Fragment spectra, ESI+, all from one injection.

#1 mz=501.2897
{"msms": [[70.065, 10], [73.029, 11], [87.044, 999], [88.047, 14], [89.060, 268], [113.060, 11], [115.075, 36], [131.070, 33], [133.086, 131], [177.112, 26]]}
The ion is C22H45O12+. Confidence 0.95. Retention 3.2 min.
Assigned peaks: 87.044 = C4H7O2+ | 89.060 = C4H9O2+

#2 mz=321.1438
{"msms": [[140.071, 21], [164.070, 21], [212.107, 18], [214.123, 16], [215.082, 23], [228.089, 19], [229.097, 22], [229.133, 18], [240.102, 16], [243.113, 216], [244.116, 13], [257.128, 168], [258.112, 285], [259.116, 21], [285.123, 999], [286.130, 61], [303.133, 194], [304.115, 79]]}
Likely formula C16H20N2O5 ([M+H]+, ion C16H21N2O5+). Confidence 0.90. Retention 3.2 min.
Assigned peaks: 243.113 = C14H15N2O2+ | 257.128 = C15H17N2O2+ | 258.112 = C15H16NO3+ | 285.123 = C16H17N2O3+ | 303.133 = C16H19N2O4+

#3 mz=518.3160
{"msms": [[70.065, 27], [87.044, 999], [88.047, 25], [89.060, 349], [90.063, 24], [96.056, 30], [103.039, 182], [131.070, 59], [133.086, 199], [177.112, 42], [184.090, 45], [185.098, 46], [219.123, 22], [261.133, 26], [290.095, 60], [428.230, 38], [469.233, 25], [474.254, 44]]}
Likely formula C22H44O12 ([M+NH4]+, ion C22H48NO12+). Likely class: Carboxylic acids and derivatives. Confidence 0.95. Retention 3.2 min.
Assigned peaks: 87.044 = C4H7O2+ | 89.060 = C4H9O2+ | 103.039 = C4H7O3+ | 131.070 = C6H11O3+ | 177.112 = C8H17O4+ | 474.254 = C19H40NO12+
Possible structures for C22H44O12 [M+NH4]+ (probability): CC(=O)OCCOCCOCCOCCOCCOCCOCCOCCOCCOCCO (in silico) (21%) | COC(=O)CCOCCOCCOCCOCCOCCOCCOCCOCCOCCO (3%) | not listed (76%)

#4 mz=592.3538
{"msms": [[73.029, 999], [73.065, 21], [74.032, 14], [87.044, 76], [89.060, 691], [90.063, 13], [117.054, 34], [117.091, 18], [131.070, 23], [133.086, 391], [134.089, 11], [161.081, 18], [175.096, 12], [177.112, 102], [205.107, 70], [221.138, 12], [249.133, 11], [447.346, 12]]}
Likely formula C25H50O14 ([M+NH4]+, ion C25H54NO14+). Likely class: Carboxylic acids and derivatives. Confidence 0.98. Retention 3.2 min.
Assigned peaks: 73.029 = C3H5O2+ | 87.044 = C4H7O2+ | 89.060 = C4H9O2+ | 177.112 = C8H17O4+ | 205.107 = C9H17O5+
Possible structures for C25H50O14 [M+NH4]+ (probability): O=COCCOCCOCCOCCOCCOCCOCCOCCOCCOCCOCCOCCO (in silico) (19%) | COC(=O)COCCOCCOCCOCCOCCOCCOCCOCCOCCOCCOCCO (5%) | O=C(O)CCOCCOCCOCCOCCOCCOCCOCCOCCOCCOCCOCCO (4%) | not listed (72%)

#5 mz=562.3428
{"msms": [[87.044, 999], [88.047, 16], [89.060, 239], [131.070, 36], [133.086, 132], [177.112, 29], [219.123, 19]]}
Likely formula C24H48O13 ([M+NH4]+, ion C24H52NO13+). Likely class: Organooxygen compounds. Confidence 1.00. Retention 3.3 min.
Assigned peaks: 87.044 = C4H7O2+ | 89.060 = C4H9O2+
Possible structures for C24H48O13 [M+NH4]+ (probability): CC(=O)OCCOCCOCCOCCOCCOCCOCCOCCOCCOCCOCCO (in silico) (22%) | not listed (78%)

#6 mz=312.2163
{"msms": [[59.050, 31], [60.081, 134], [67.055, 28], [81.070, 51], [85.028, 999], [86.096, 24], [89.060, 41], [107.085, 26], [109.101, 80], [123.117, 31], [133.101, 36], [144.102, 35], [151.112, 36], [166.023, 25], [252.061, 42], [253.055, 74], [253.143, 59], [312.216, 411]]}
Fragments are those of a acylcarnitine. Mass fits CAR 10:2, C17H29NO4, as [M+H]+. Retention 3.3 min.
Assigned peaks: 60.081 = C3H10N+ | 81.070 = C6H9+ | 85.028 = C4H5O2+ | 109.101 = C8H13+ | 253.143 = C14H21O4+ | 312.216 = precursor

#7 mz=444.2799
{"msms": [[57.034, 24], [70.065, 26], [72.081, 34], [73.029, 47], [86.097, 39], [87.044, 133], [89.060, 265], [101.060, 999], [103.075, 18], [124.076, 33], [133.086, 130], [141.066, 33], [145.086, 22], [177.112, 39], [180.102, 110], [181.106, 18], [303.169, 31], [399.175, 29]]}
Likely formula C19H38O10 ([M+NH4]+, ion C19H42NO10+). Confidence 0.97. Retention 3.3 min.
Assigned peaks: 73.029 = C3H5O2+ | 87.044 = C4H7O2+ | 89.060 = C4H9O2+ | 101.060 = C5H9O2+ | 180.102 = C10H14NO2+
Possible structures for C19H38O10 [M+NH4]+ (probability): CCOC(=O)CCOCCOCCOCCOCCOCCOCCOCCO (18%) | OCCOCCOCCOCCOCCOCCOCCOCCOCC1CO1 (7%) | CC(=O)COCCOCCOCCOCCOCCOCCOCCOCCO (in silico) (4%) | CCC(=O)OCCOCCOCCOCCOCCOCCOCCOCCO (in silico) (3%) | not listed (68%)

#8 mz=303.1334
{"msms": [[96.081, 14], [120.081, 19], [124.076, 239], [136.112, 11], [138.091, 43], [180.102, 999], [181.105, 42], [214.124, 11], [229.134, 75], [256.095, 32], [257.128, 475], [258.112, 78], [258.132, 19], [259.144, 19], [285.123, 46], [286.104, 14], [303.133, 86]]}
Likely formula C16H18N2O4 ([M+H]+, ion C16H19N2O4+). Confidence 0.91. Retention 3.4 min.
Assigned peaks: 124.076 = C7H10NO+ | 138.091 = C8H12NO+ | 180.102 = C10H14NO2+ | 229.134 = C14H17N2O+ | 257.128 = C15H17N2O2+ | 258.112 = C15H16NO3+ | 285.123 = C16H17N2O3+ | 303.133 = precursor
Possible structures for C16H18N2O4 [M+H]+ (probability): C=CC1=C(C)C(=CC2=C(C)C(CCC(=O)O)C(=O)N2)NC1=O (17%) | not listed (83%)

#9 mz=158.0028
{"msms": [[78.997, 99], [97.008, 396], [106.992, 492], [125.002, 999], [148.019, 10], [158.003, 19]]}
No confident match or formula. Retention 3.4 min.

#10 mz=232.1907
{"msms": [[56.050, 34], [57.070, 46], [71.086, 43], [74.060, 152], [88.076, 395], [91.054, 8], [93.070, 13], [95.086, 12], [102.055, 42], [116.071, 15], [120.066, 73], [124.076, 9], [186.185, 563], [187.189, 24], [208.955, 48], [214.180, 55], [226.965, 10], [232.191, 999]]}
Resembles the [M+H]+ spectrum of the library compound (CCCCCCCCNC(CO)C(=O)O, m/z 218.1751); the precursor differs by +CH2. Formula C12H25NO3, [M+H]+. Reads as one more CH2 (methylated form or homolog). The link is tentative. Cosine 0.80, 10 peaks. Retention 3.4 min.
Assigned peaks: 56.050 = C3H6N+ | 57.070 = C4H9+ | 71.086 = C5H11+ | 74.060 = C3H8NO+ | 88.076 = C4H10NO+ | 102.055 = C4H8NO2+ | 116.071 = C5H10NO2+ | 120.066 = C4H10NO3+ | 186.185 = C11H24NO+ | 214.180 = C12H24NO2+ | 232.191 = precursor

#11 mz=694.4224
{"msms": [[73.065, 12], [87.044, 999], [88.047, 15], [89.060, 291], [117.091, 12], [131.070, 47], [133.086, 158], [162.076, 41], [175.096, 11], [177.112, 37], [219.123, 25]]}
Likely formula C30H60O16 ([M+NH4]+, ion C30H64NO16+). Confidence 0.98. Retention 3.5 min.
Assigned peaks: 87.044 = C4H7O2+ | 89.060 = C4H9O2+ | 131.070 = C6H11O3+ | 162.076 = C6H12NO4+
Possible structures for C30H60O16 [M+NH4]+ (probability): CC(=O)OCCOCCOCCOCCOCCOCCOCCOCCOCCOCCOCCOCCOCCOCCO (in silico) (18%) | not listed (82%)

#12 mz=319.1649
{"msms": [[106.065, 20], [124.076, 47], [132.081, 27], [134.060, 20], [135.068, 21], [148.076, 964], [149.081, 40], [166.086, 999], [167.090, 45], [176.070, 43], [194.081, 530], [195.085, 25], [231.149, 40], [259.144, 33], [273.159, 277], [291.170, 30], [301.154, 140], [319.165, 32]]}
The ion is C17H23N2O4+. Confidence 1.00. Retention 3.5 min.
Assigned peaks: 124.076 = C7H10NO+ | 148.076 = C9H10NO+ | 166.086 = C9H12NO2+ | 176.070 = C10H10NO2+ | 194.081 = C10H12NO3+ | 273.159 = C16H21N2O2+ | 301.154 = C17H21N2O3+ | 319.165 = precursor

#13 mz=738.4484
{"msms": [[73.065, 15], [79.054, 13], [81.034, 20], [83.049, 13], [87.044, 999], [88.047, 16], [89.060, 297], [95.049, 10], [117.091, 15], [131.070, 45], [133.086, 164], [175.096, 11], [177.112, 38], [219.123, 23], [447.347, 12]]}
Likely formula C32H64O17 ([M+NH4]+, ion C32H68NO17+). Likely class: Organooxygen compounds. Confidence 0.96. Retention 3.6 min.
Assigned peaks: 87.044 = C4H7O2+ | 89.060 = C4H9O2+ | 131.070 = C6H11O3+
Possible structures for C32H64O17 [M+NH4]+ (probability): CC(=O)OCCOCCOCCOCCOCCOCCOCCOCCOCCOCCOCCOCCOCCOCCOCCO (44%) | not listed (56%)

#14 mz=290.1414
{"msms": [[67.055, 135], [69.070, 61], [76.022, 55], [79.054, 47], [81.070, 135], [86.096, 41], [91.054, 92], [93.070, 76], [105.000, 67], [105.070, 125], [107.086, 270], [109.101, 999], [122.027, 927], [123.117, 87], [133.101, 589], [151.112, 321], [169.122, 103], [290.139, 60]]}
Likely formula C13H23NO4S ([M+H]+, ion C13H24NO4S+). Likely class: Carboxylic acids and derivatives. Confidence 0.94. Retention 3.6 min.
Assigned peaks: 67.055 = C5H7+ | 69.070 = C5H9+ | 76.022 = C2H6NS+ | 79.054 = C6H7+ | 81.070 = C6H9+ | 86.096 = C5H12N+ | 91.054 = C7H7+ | 93.070 = C7H9+ | 105.000 = C3H5O2S+ | 105.070 = C8H9+ | 107.086 = C8H11+ | 109.101 = C8H13+ | 122.027 = C3H8NO2S+ | 123.117 = C9H15+ | 151.112 = C10H15O+ | 169.122 = C10H17O2+ | 290.139 = precursor

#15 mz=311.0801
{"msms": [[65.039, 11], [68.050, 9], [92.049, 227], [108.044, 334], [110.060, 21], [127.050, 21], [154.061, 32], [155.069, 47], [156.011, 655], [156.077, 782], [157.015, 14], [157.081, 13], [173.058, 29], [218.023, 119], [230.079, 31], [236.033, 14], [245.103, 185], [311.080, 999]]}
[M+H]+, C12H14N4O4S, COc1cc(NS(=O)(=O)c2ccc(N)cc2)nc(OC)n1, Sulfadimethoxine [level 2] Alternative with the same formula: Sulfadoxine (COc1ncnc(NS(=O)(=O)c2ccc(N)cc2)c1OC). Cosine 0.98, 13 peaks. Retention 3.6 min.
Assigned peaks: 65.039 = C5H5+ | 92.049 = C6H6N+ | 108.044 = C6H6NO+ | 110.060 = C6H8NO+ | 127.050 = C5H7N2O2+ | 154.061 = C6H8N3O2+ | 156.011 = C6H6NO2S+ | 156.077 = C6H10N3O2+ | 218.023 = C6H8N3O4S+ | 245.103 = C12H13N4O2+ | 311.080 = precursor

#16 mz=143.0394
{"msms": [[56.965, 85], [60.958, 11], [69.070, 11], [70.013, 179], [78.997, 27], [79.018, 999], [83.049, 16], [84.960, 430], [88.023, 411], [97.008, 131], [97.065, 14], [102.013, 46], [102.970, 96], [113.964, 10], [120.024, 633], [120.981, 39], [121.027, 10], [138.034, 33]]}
No confident match or formula. Retention 3.7 min.

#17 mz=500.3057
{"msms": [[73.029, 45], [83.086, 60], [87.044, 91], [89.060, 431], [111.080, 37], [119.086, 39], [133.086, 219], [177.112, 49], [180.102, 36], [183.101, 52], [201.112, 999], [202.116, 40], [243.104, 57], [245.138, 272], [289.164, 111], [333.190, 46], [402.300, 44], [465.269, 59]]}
Likely formula C22H42O11 ([M+NH4]+, ion C22H46NO11+). Confidence 0.94. Retention 3.7 min.
Assigned peaks: 73.029 = C3H5O2+ | 83.086 = C6H11+ | 87.044 = C4H7O2+ | 89.060 = C4H9O2+ | 177.112 = C8H17O4+ | 183.101 = C10H15O3+ | 201.112 = C10H17O4+ | 245.138 = C12H21O5+ | 465.269 = C22H41O10+

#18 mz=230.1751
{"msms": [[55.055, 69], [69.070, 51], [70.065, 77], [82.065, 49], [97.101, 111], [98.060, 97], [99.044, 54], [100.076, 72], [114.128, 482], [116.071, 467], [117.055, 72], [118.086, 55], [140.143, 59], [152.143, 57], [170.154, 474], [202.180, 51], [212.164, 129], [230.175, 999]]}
The ion is C12H24NO3+. Confidence 0.95. Retention 3.7 min.
Assigned peaks: 55.055 = C4H7+ | 69.070 = C5H9+ | 70.065 = C4H8N+ | 82.065 = C5H8N+ | 97.101 = C7H13+ | 98.060 = C5H8NO+ | 99.044 = C5H7O2+ | 100.076 = C5H10NO+ | 114.128 = C7H16N+ | 116.071 = C5H10NO2+ | 117.055 = C5H9O3+ | 118.086 = C5H12NO2+ | 140.143 = C9H18N+ | 152.143 = C10H18N+ | 170.154 = C10H20NO+ | 202.180 = C11H24NO2+ | 212.164 = C12H22NO2+ | 230.175 = precursor

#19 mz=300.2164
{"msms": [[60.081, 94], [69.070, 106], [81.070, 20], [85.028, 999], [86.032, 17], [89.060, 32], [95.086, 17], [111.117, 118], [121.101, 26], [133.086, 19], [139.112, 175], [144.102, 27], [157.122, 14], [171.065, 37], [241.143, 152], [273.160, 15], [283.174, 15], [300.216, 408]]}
[M+H]+ of CAR 9:1, C16H29NO4 (rule-based lipid annotation). The chain is known only by its carbons and double bonds. Retention 3.8 min.
Assigned peaks: 60.081 = C3H10N+ | 69.070 = C5H9+ | 85.028 = C4H5O2+ | 111.117 = C8H15+ | 139.112 = C9H15O+ | 241.143 = C13H21O4+ | 300.216 = precursor

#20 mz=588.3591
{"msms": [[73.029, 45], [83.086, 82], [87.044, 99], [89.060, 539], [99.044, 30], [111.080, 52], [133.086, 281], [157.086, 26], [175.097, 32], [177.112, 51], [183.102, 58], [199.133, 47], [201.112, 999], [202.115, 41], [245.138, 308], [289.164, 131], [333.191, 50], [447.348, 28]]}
Likely formula C26H50O13 ([M+NH4]+, ion C26H54NO13+). Likely class: Fatty Acyls. Confidence 0.98. Retention 3.8 min.
Assigned peaks: 73.029 = C3H5O2+ | 83.086 = C6H11+ | 87.044 = C4H7O2+ | 89.060 = C4H9O2+ | 111.080 = C7H11O+ | 177.112 = C8H17O4+ | 183.102 = C10H15O3+ | 199.133 = C11H19O3+ | 201.112 = C10H17O4+ | 245.138 = C12H21O5+ | 289.164 = C14H25O6+
Possible structures for C26H50O13 [M+NH4]+ (probability): O=C(CCCCCCC(=O)OCCOCCOCCOCCOCCO)OCCOCCOCCOCCO (in silico) (19%) | not listed (81%)

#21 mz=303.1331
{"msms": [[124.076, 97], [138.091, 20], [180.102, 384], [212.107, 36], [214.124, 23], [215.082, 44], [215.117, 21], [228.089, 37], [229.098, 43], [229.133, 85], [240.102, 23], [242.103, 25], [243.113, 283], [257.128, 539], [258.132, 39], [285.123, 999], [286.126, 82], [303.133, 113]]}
Likely formula C16H18N2O4 ([M+H]+, ion C16H19N2O4+). Confidence 0.95. Retention 3.9 min.
Assigned peaks: 124.076 = C7H10NO+ | 180.102 = C10H14NO2+ | 215.082 = C12H11N2O2+ | 229.098 = C13H13N2O2+ | 229.133 = C14H17N2O+ | 243.113 = C14H15N2O2+ | 257.128 = C15H17N2O2+ | 285.123 = C16H17N2O3+ | 303.133 = precursor
Possible structures for C16H18N2O4 [M+H]+ (probability): C=CC1=C(C)C(=CC2=C(C)C(CCC(=O)O)C(=O)N2)NC1=O (21%) | C=CC1=C(C)C(=O)NC1=CC1=C(C)C(CCC(=O)O)C(=O)N1 (21%) | not listed (58%)

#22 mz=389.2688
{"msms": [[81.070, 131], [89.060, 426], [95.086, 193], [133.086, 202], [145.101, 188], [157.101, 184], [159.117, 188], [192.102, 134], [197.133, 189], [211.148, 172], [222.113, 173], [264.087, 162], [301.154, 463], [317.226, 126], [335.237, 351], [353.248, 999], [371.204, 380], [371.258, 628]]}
The ion is C24H37O4+. Likely class: Steroids and steroid derivatives. Confidence 1.00. Retention 4.0 min.
Assigned peaks: 81.070 = C6H9+ | 95.086 = C7H11+ | 145.101 = C11H13+ | 157.101 = C12H13+ | 159.117 = C12H15+ | 197.133 = C15H17+ | 211.148 = C16H19+ | 317.226 = C24H29+ | 335.237 = C24H31O+ | 353.248 = C24H33O2+ | 371.258 = C24H35O3+
Possible structures for C24H36O4 [M+H]+ (probability): 9(11),(5beta)-Cholenic acid-3alpha-ol-12-one, CC(CCC(=O)O)C1CCC2C3CCC4CC(O)CCC4(C)C3=CC(=O)C12C (10%) | not listed (90%)

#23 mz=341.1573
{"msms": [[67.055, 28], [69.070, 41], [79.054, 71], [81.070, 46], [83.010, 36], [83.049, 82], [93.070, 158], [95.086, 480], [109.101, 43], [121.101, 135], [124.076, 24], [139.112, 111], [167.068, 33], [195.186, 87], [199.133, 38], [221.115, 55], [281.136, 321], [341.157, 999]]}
Likely formula C15H26O7 ([M+Na]+, ion C15H26NaO7+). Confidence 0.98. Retention 4.0 min.
Assigned peaks: 67.055 = C5H7+ | 69.070 = C5H9+ | 79.054 = C6H7+ | 81.070 = C6H9+ | 83.010 = C2H4NaO2+ | 83.049 = C5H7O+ | 93.070 = C7H9+ | 95.086 = C7H11+ | 109.101 = C8H13+ | 121.101 = C9H13+ | 139.112 = C9H15O+ | 167.068 = C7H12NaO3+ | 199.133 = C11H19O3+ | 221.115 = C11H18NaO3+ | 281.136 = C13H22NaO5+ | 341.157 = precursor

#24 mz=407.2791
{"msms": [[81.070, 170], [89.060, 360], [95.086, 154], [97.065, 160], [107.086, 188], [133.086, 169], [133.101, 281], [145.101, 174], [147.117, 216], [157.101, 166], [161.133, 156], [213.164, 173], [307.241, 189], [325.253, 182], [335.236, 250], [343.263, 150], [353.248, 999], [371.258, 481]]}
Formula C24H38O5, ion [M+H]+. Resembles 3-alpha-7-beta-12-keto (CC(CCC(=O)O)C1CCC2C3C(O)CC4CC(O)CCC4(C)C3CC(=O)C12C) but not peak for peak; possibly an isomer. Retention 4.0 min.
Assigned peaks: 81.070 = C6H9+ | 95.086 = C7H11+ | 107.086 = C8H11+ | 145.101 = C11H13+ | 147.117 = C11H15+ | 157.101 = C12H13+ | 161.133 = C12H17+ | 213.164 = C16H21+ | 307.241 = C23H31+ | 325.253 = C23H33O+ | 335.236 = C24H31O+ | 343.263 = C23H35O2+ | 353.248 = C24H33O2+ | 371.258 = C24H35O3+

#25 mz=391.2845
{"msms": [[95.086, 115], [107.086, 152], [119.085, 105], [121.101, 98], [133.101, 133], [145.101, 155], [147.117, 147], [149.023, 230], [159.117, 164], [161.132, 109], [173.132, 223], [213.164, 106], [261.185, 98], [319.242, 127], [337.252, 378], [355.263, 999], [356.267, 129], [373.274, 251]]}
The ion is C24H39O4+. Likely class: Steroids and steroid derivatives. Confidence 1.00. Retention 4.0 min.
Assigned peaks: 95.086 = C7H11+ | 107.086 = C8H11+ | 119.085 = C9H11+ | 121.101 = C9H13+ | 145.101 = C11H13+ | 147.117 = C11H15+ | 149.023 = C8H5O3+ | 159.117 = C12H15+ | 161.132 = C12H17+ | 173.132 = C13H17+ | 213.164 = C16H21+ | 261.185 = C17H25O2+ | 319.242 = C24H31+ | 337.252 = C24H33O+ | 355.263 = C24H35O2+ | 373.274 = C24H37O3+

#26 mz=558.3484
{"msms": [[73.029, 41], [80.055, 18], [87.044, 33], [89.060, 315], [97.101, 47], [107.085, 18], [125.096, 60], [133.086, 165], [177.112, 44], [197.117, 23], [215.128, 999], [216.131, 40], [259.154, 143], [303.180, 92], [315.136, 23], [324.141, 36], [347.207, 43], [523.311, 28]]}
Likely formula C25H48O12 ([M+NH4]+, ion C25H52NO12+). Confidence 0.99. Retention 4.0 min.
Assigned peaks: 73.029 = C3H5O2+ | 89.060 = C4H9O2+ | 97.101 = C7H13+ | 125.096 = C8H13O+ | 177.112 = C8H17O4+ | 215.128 = C11H19O4+ | 259.154 = C13H23O5+ | 303.180 = C15H27O6+
Possible structures for C25H48O12 [M+NH4]+ (probability): O=C(O)CCCCCCCC(=O)OCCOCCOCCOCCOCCOCCOCCOCCO (in silico) (13%) | O=C(CCCCCCCC(=O)OCCOCCOCCOCCO)OCCOCCOCCOCCO (in silico) (9%) | not listed (78%)

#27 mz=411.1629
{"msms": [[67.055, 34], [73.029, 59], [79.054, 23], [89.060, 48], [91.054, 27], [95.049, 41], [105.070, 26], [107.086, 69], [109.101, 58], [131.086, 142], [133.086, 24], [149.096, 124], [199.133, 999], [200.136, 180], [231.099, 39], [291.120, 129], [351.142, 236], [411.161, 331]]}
Likely formula C18H28O9 ([M+Na]+, ion C18H28NaO9+). Confidence 0.96. Retention 4.1 min.
Assigned peaks: 73.029 = C3H5O2+ | 89.060 = C4H9O2+ | 95.049 = C6H7O+ | 107.086 = C8H11+ | 109.101 = C8H13+ | 131.086 = C10H11+ | 149.096 = C10H13O+ | 199.133 = C11H19O3+ | 291.120 = C14H20NaO5+ | 351.142 = C16H24NaO7+ | 411.161 = precursor
Possible structures for C18H28O9 [M+Na]+ (probability): CC(=O)OCC(OC(C)=O)C1(C)CCC(C(C)(COC(C)=O)OC(C)=O)O1 (9%) | CC(=O)OCC(C)C(OC(C)=O)C1OC(OC(C)=O)CC(OC(C)=O)C1C (3%) | not listed (88%)

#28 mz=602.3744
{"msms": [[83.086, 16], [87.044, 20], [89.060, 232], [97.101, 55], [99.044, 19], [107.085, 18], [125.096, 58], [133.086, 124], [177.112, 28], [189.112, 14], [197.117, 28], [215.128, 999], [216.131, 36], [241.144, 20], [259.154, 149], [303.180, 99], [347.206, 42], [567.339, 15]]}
Likely formula C27H52O13 ([M+NH4]+, ion C27H56NO13+). Confidence 0.98. Retention 4.1 min.
Assigned peaks: 89.060 = C4H9O2+ | 97.101 = C7H13+ | 125.096 = C8H13O+ | 215.128 = C11H19O4+ | 259.154 = C13H23O5+ | 303.180 = C15H27O6+
Possible structures for C27H52O13 [M+NH4]+ (probability): O=C(O)CCCCCCCC(=O)OCCOCCOCCOCCOCCOCCOCCOCCOCCO (in silico) (15%) | O=C(CCCCCCCC(=O)OCCOCCOCCOCCOCCO)OCCOCCOCCOCCO (in silico) (7%) | not listed (78%)

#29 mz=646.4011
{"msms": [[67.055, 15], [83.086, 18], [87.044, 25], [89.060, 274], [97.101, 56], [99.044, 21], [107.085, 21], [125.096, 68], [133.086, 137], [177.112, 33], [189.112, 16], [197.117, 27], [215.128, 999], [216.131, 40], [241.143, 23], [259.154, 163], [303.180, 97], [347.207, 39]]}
Likely formula C29H56O14 ([M+NH4]+, ion C29H60NO14+). Confidence 0.99. Retention 4.1 min.
Assigned peaks: 89.060 = C4H9O2+ | 97.101 = C7H13+ | 125.096 = C8H13O+ | 215.128 = C11H19O4+ | 259.154 = C13H23O5+ | 303.180 = C15H27O6+
Possible structures for C29H56O14 [M+NH4]+ (probability): O=C(O)CCCCCCCC(=O)OCCOCCOCCOCCOCCOCCOCCOCCOCCOCCO (in silico) (16%) | not listed (84%)

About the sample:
Organism or sample type: Homo sapiens
MS platform: Q Exactive
Study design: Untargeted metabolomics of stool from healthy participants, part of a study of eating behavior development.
Method: C18 RP-UHPLC, Q Exactive, positive mode
Extract: ethanol-water (9:1)
Material: stool
Clinical group: healthy
Project: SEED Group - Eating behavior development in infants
